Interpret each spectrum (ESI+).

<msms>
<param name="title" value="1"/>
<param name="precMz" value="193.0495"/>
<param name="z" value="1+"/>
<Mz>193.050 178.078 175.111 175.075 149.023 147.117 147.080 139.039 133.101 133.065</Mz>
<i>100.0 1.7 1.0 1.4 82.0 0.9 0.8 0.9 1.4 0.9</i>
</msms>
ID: Composition C10H9O4+; not identified further. Observed at 11.5 min.
Peaks: 149.023 C8H5O3+; 193.050 C10H9O4+ precursor

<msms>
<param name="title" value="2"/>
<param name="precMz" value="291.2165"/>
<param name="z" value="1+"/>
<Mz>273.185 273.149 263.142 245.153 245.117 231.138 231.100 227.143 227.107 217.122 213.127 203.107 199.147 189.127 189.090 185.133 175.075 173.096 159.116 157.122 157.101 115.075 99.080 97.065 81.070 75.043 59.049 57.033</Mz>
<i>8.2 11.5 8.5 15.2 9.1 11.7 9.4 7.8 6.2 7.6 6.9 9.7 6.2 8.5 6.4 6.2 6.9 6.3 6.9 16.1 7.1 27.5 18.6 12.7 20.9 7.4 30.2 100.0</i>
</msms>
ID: Likely formula C15H30O5 ([M+H]+, ion C15H31O5+). Observed at 11.9 min.
Peaks: 57.033 C3H5O+; 59.049 C3H7O+; 75.043 C3H7O2+; 81.070 C6H9+; 97.065 C6H9O+; 99.080 C6H11O+; 115.075 C6H11O2+; 157.101 C12H13+; 157.122 C9H17O2+; 159.116 C12H15+; 189.127 C13H17O+
Possible structures (probability): C=CCOCC(C)OCC(C)OCC(C)OCC(C)O as [M+H]+ 0.24; 2-[2-[2-(2-prop-2-enoxypropoxy)propoxy]propoxy]propan-1-ol, C=CCOC(C)COC(C)COC(C)COC(C)CO as [M+H]+ 0.08; PPG (5), CC(O)COC(C)COC(C)COC(C)COC(C)CO as [M+H-H2O]+ 0.04; other 0.64

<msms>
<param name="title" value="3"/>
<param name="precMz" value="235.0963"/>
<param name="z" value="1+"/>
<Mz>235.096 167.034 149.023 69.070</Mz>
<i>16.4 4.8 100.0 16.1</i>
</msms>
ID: Composition C13H15O4+; not identified further. Observed at 11.7 min.
Peaks: 69.070 C5H9+; 149.023 C8H5O3+; 167.034 C8H7O4+; 235.096 C13H15O4+ precursor
Possible structures for C13H14O4 [M+H]+ (probability): O=C1OCCCCCOC(=O)c2ccccc21 0.09; 4,4-dimethyl-3,5-dihydro-2,6-benzodioxonine-1,7-dione, CC1(C)COC(=O)c2ccccc2C(=O)OC1 0.05; CC1(C)COC(=O)c2cccc(c2)C(=O)OC1 0.04; other 0.82

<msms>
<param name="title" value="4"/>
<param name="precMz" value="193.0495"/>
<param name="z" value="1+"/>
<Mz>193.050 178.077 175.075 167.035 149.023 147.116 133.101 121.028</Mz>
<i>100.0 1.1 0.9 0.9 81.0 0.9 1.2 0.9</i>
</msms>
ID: Composition C10H9O4+; not identified further. May be an in-source fragment. Observed at 11.6 min.
Peaks: 149.023 C8H5O3+; 193.050 C10H9O4+ precursor

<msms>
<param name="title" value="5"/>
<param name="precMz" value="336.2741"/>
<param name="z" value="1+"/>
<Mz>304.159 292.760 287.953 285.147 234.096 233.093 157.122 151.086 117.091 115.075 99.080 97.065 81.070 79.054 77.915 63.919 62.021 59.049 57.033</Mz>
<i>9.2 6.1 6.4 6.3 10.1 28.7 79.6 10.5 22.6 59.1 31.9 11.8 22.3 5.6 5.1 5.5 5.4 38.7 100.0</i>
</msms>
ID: Likely formula C17H34O5 ([M+NH4]+, ion C17H38NO5+). Observed at 11.6 min.
Peaks: 57.033 C3H5O+; 59.049 C3H7O+; 79.054 C6H7+; 81.070 C6H9+; 97.065 C6H9O+; 99.080 C6H11O+; 115.075 C6H11O2+; 117.091 C6H13O2+; 157.122 C9H17O2+

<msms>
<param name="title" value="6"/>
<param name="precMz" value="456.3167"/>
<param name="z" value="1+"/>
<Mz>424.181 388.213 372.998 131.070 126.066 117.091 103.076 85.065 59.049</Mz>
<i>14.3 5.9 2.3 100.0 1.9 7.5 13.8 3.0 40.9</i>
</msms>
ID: Likely formula C21H42O9 ([M+NH4]+, ion C21H46NO9+). Observed at 11.8 min.
Peaks: 59.049 C3H7O+; 103.076 C5H11O2+; 117.091 C6H13O2+; 131.070 C6H11O3+
Possible structures for C21H42O9 [M+NH4]+ (probability): CC(O)COC(C)COC(C)COC(C)COC(C)COC(C)COC(C)C(=O)O (in silico) 0.14; CC(O)COC(C)COC(C)COC(C)COC(C)COC(C)COCCC(=O)O 0.05; other 0.81

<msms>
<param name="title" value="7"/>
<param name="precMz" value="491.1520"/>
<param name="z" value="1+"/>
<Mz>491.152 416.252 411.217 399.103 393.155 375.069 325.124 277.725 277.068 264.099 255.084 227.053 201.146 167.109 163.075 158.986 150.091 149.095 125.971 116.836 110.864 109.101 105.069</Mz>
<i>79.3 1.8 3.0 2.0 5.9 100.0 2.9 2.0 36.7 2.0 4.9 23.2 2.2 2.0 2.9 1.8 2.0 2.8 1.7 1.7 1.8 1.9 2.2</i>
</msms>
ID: Likely formula C22H28O11 ([M+Na]+, ion C22H28NaO11+). Observed at 11.5 min.
Peaks: 227.053 C8H12NaO6+; 255.084 C10H16NaO6+; 277.068 C12H14NaO6+; 375.069 C16H16NaO9+; 393.155 C20H25O8+; 491.152 C22H28NaO11+ precursor

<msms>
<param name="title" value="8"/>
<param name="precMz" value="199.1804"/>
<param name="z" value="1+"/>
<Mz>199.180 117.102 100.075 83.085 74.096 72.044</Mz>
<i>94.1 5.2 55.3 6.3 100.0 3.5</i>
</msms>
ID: Likely formula C11H22N2O ([M+H]+, ion C11H23N2O+). Observed at 11.7 min.
Peaks: 74.096 C4H12N+; 83.085 C6H11+; 100.075 C5H10NO+; 117.102 C5H13N2O+; 199.180 C11H23N2O+ precursor
Possible structures for C11H22N2O [M+H]+ (probability): 3-cyclohexyl-1,1-diethylurea, CCN(CC)C(=O)NC1CCCCC1 0.20; other 0.80

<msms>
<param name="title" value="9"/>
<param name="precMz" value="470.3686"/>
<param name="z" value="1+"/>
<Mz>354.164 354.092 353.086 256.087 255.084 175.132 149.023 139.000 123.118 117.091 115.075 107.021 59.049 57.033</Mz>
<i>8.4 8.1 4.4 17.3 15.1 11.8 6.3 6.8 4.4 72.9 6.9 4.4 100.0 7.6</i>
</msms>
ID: Likely formula C23H48O8 ([M+NH4]+, ion C23H52NO8+). Observed at 11.4 min.
Peaks: 57.033 C3H5O+; 59.049 C3H7O+; 115.075 C6H11O2+; 117.091 C6H13O2+; 123.118 C9H15+; 175.132 C9H19O3+
Possible structures for C23H48O8 [M+NH4]+ (probability): CCOC(C)COC(C)COC(C)COC(C)COC(C)COC(C)COC(C)CO 0.24; CCOCC(C)OCC(C)OCC(C)OCC(C)OCC(C)OCC(C)OCC(C)O 0.15; other 0.61

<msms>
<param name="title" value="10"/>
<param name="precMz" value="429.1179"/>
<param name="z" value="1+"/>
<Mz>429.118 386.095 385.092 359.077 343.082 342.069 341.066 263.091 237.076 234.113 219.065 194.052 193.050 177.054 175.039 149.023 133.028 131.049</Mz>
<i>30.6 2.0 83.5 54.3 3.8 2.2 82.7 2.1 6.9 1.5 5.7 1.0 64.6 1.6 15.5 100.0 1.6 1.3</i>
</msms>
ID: Composition C22H21O9+; not identified further. Observed at 11.7 min.
Peaks: 149.023 C8H5O3+; 175.039 C10H7O3+; 193.050 C10H9O4+; 219.065 C12H11O4+; 237.076 C12H13O5+; 341.066 C18H13O7+; 359.077 C18H15O8+; 385.092 C20H17O8+; 429.118 C22H21O9+ precursor

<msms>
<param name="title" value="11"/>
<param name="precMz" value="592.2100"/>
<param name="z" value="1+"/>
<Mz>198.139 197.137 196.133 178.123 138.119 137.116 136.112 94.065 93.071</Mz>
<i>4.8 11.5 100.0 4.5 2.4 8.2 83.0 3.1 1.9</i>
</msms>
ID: No annotation. Observed at 11.5 min.

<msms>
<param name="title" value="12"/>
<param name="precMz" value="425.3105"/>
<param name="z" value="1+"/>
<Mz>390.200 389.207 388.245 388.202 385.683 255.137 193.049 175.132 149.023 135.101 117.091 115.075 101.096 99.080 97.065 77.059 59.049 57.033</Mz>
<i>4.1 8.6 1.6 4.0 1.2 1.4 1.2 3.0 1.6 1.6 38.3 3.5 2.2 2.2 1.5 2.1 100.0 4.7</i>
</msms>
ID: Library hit: PPG (7); C21H44O8; [M+H]+; CC(O)COC(C)COC(C)COC(C)COC(C)COC(C)COC(C)CO. Observed at 11.5 min.
Peaks: 57.033 C3H5O+; 59.049 C3H7O+; 115.075 C6H11O2+; 117.091 C6H13O2+; 175.132 C9H19O3+

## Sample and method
Source given for the study: environmental samples
Mass spectrometer: Q Exactive
Preparation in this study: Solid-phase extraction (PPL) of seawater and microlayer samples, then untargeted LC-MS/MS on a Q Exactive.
Setting: seaspray mesocosm
Material: total organic matter
Extract: solid-phase extraction (PPL)
Data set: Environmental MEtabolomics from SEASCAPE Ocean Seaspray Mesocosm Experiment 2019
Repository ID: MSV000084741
